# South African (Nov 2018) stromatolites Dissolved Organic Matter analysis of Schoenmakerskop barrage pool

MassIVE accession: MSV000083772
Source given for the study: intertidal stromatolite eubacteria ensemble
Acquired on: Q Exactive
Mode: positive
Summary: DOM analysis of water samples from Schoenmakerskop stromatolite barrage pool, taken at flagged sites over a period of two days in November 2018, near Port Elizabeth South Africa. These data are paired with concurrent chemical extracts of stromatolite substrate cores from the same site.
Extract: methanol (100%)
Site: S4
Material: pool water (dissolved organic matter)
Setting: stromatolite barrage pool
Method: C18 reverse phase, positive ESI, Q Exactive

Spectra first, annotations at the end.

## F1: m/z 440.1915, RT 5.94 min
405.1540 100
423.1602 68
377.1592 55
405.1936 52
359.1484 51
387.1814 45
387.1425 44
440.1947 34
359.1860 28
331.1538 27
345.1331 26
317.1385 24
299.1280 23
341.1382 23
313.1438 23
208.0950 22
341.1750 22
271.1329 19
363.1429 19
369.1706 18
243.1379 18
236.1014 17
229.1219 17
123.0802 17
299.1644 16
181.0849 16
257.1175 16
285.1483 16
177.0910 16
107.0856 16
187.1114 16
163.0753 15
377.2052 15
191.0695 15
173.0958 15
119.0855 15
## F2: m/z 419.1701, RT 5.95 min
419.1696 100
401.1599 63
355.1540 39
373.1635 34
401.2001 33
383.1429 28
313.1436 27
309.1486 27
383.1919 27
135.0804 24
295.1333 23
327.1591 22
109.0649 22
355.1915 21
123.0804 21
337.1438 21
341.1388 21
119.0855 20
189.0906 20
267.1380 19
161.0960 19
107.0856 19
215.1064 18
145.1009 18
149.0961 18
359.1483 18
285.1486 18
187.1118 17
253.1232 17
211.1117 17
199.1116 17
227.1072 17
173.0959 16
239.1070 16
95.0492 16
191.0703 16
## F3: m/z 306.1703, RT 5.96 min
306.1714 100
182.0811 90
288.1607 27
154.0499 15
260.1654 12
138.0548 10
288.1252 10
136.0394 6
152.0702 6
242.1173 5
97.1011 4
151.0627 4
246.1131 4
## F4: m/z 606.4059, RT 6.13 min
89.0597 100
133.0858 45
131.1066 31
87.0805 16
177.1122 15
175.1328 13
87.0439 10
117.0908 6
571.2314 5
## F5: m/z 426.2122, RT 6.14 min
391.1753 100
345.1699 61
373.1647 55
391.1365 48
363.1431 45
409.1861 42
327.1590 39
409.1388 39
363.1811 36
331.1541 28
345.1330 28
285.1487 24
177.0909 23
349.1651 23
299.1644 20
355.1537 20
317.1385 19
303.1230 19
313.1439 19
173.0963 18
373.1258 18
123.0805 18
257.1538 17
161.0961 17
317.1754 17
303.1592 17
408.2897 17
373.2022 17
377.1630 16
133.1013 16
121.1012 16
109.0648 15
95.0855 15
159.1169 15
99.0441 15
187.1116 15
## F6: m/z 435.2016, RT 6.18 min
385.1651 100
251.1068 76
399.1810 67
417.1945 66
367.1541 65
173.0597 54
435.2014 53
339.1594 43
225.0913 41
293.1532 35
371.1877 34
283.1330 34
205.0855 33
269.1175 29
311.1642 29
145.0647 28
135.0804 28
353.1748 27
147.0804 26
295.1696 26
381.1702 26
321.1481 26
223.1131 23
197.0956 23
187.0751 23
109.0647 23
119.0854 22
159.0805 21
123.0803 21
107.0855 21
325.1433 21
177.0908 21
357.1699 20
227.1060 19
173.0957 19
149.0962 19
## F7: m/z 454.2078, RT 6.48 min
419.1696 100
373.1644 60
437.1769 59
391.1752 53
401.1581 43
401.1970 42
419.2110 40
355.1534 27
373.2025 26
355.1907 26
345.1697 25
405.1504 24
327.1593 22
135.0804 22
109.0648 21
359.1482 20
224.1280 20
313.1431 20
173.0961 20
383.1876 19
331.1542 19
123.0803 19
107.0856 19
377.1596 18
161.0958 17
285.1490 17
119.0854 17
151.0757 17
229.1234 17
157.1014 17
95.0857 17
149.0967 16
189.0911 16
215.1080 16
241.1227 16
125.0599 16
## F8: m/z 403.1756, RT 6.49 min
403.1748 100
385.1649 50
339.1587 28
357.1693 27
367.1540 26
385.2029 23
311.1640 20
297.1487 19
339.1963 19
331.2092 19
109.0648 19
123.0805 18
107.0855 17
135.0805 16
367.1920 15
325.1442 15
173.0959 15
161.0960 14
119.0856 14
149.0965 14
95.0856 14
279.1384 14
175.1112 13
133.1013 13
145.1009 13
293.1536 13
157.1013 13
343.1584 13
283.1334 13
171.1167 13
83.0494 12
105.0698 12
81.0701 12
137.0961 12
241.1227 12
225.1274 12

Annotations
F1 (440.1915): Ion C21H30NO9+, likely [M+NH4]+ of C21H26O9; structure open.
Peak assignments: 440.1947 C21H30NO9+ precursor; 405.1540 C21H25O8+; 377.1592 C20H25O7+; 363.1429 C19H23O7+; 359.1484 C20H23O6+; 345.1331 C19H21O6+; 341.1382 C20H21O5+; 331.1538 C19H23O5+; 317.1385 C18H21O5+; 313.1438 C19H21O4+; 299.1644 C19H23O3+; 299.1280 C18H19O4+; 285.1483 C18H21O3+; 271.1329 C17H19O3+; 257.1175 C16H17O3+; 243.1379 C16H19O2+; 229.1219 C15H17O2+; 191.0695 C11H11O3+; 187.1114 C13H15O+; 181.0849 C10H13O3+; 177.0910 C11H13O2+; 173.0958 C12H13O+; 163.0753 C10H11O2+; 123.0802 C8H11O+; 119.0855 C9H11+; 107.0856 C8H11+
F2 (419.1701): The ion is C22H27O8+. (p = 0.93).
Peak assignments: 419.1696 C22H27O8+ precursor; 401.1599 C22H25O7+; 373.1635 C21H25O6+; 359.1483 C20H23O6+; 355.1540 C21H23O5+; 341.1388 C20H21O5+; 337.1438 C21H21O4+; 327.1591 C20H23O4+; 313.1436 C19H21O4+; 309.1486 C20H21O3+; 295.1333 C19H19O3+; 285.1486 C18H21O3+; 267.1380 C18H19O2+; 253.1232 C17H17O2+; 239.1070 C16H15O2+; 227.1072 C15H15O2+; 215.1064 C14H15O2+; 211.1117 C15H15O+; 199.1116 C14H15O+; 191.0703 C11H11O3+; 189.0906 C12H13O2+; 187.1118 C13H15O+; 173.0959 C12H13O+; 161.0960 C11H13O+; 149.0961 C10H13O+; 145.1009 C11H13+; 135.0804 C9H11O+; 123.0804 C8H11O+; 119.0855 C9H11+; 109.0649 C7H9O+; 107.0856 C8H11+; 95.0492 C6H7O+
F3 (306.1703): Ion C17H24NO4+, likely [M+H]+ of C17H23NO4; structure open. (p = 0.82).
Peak assignments: 306.1714 C17H24NO4+ precursor; 260.1654 C16H22NO2+; 246.1131 C14H16NO3+; 242.1173 C15H16NO2+; 182.0811 C9H12NO3+; 154.0499 C7H8NO3+; 152.0702 C8H10NO2+; 138.0548 C7H8NO2+; 136.0394 C7H6NO2+; 97.1011 C7H13+
F4 (606.4059): Ion C27H60NO13+, likely [M+NH4]+ of C27H56O13; structure open. Class: Organooxygen compounds.
Candidates for C27H56O13 [M+NH4]+, with the chance of each: CCCOCCOCCOCCOCCOCCOCCOCCOCCOCCOCCOCCOCCO 28%; CC(C)OCCOCCOCCOCCOCCOCCOCCOCCOCCOCCOCCOCCO 24%; none of these 48%
Peak assignments: 177.1122 C8H17O4+; 175.1328 C9H19O3+; 133.0858 C6H13O3+; 131.1066 C7H15O2+; 117.0908 C6H13O2+; 89.0597 C4H9O2+; 87.0805 C5H11O+; 87.0439 C4H7O2+
F5 (426.2122): Ion C21H32NO8+, likely [M+NH4]+ of C21H28O8; structure open. Class: Prenol lipids.
Peak assignments: 409.1861 C21H29O8+; 391.1753 C21H27O7+; 373.1647 C21H25O6+; 363.1811 C20H27O6+; 363.1431 C19H23O7+; 355.1537 C21H23O5+; 349.1651 C19H25O6+; 345.1699 C20H25O5+; 345.1330 C19H21O6+; 331.1541 C19H23O5+; 327.1590 C20H23O4+; 317.1754 C19H25O4+; 317.1385 C18H21O5+; 313.1439 C19H21O4+; 303.1592 C18H23O4+; 299.1644 C19H23O3+; 285.1487 C18H21O3+; 257.1538 C17H21O2+; 187.1116 C13H15O+; 177.0909 C11H13O2+; 173.0963 C12H13O+; 161.0961 C11H13O+; 159.1169 C12H15+; 133.1013 C10H13+; 123.0805 C8H11O+; 109.0648 C7H9O+; 99.0441 C5H7O2+; 95.0855 C7H11+
F6 (435.2016): Ion C23H31O8+, likely [M+H]+ of C23H30O8; structure open. (p = 0.87).
Peak assignments: 435.2014 C23H31O8+ precursor; 399.1810 C23H27O6+; 385.1651 C22H25O6+; 381.1702 C23H25O5+; 367.1541 C22H23O5+; 357.1699 C21H25O5+; 353.1748 C22H25O4+; 339.1594 C21H23O4+; 325.1433 C20H21O4+; 321.1481 C21H21O3+; 311.1642 C20H23O3+; 295.1696 C20H23O2+; 293.1532 C20H21O2+; 283.1330 C18H19O3+; 269.1175 C17H17O3+; 227.1060 C15H15O2+; 225.0913 C15H13O2+; 205.0855 C12H13O3+; 197.0956 C14H13O+; 187.0751 C12H11O2+; 177.0908 C11H13O2+; 173.0957 C12H13O+; 173.0597 C11H9O2+; 159.0805 C11H11O+; 149.0962 C10H13O+; 147.0804 C10H11O+; 145.0647 C10H9O+; 135.0804 C9H11O+; 123.0803 C8H11O+; 119.0854 C9H11+; 109.0647 C7H9O+; 107.0855 C8H11+
F7 (454.2078): The ion is C22H32NO9+. (p = 1.00).
Peak assignments: 419.1696 C22H27O8+; 391.1752 C21H27O7+; 377.1596 C20H25O7+; 373.1644 C21H25O6+; 359.1482 C20H23O6+; 355.1534 C21H23O5+; 345.1697 C20H25O5+; 331.1542 C19H23O5+; 327.1593 C20H23O4+; 313.1431 C19H21O4+; 285.1490 C18H21O3+; 241.1227 C16H17O2+; 224.1280 C12H18NO3+; 189.0911 C12H13O2+; 173.0961 C12H13O+; 161.0958 C11H13O+; 157.1014 C12H13+; 151.0757 C9H11O2+; 149.0967 C10H13O+; 135.0804 C9H11O+; 125.0599 C7H9O2+; 123.0803 C8H11O+; 119.0854 C9H11+; 109.0648 C7H9O+; 107.0856 C8H11+; 95.0857 C7H11+
F8 (403.1756): The ion is C22H27O7+.
Peak assignments: 403.1748 C22H27O7+ precursor; 385.1649 C22H25O6+; 367.1540 C22H23O5+; 357.1693 C21H25O5+; 339.1587 C21H23O4+; 325.1442 C20H21O4+; 311.1640 C20H23O3+; 297.1487 C19H21O3+; 293.1536 C20H21O2+; 283.1334 C18H19O3+; 279.1384 C19H19O2+; 241.1227 C16H17O2+; 225.1274 C16H17O+; 175.1112 C12H15O+; 173.0959 C12H13O+; 171.1167 C13H15+; 161.0960 C11H13O+; 157.1013 C12H13+; 149.0965 C10H13O+; 145.1009 C11H13+; 137.0961 C9H13O+; 135.0805 C9H11O+; 133.1013 C10H13+; 123.0805 C8H11O+; 119.0856 C9H11+; 109.0648 C7H9O+; 107.0855 C8H11+; 105.0698 C8H9+; 95.0856 C7H11+; 83.0494 C5H7O+; 81.0701 C6H9+
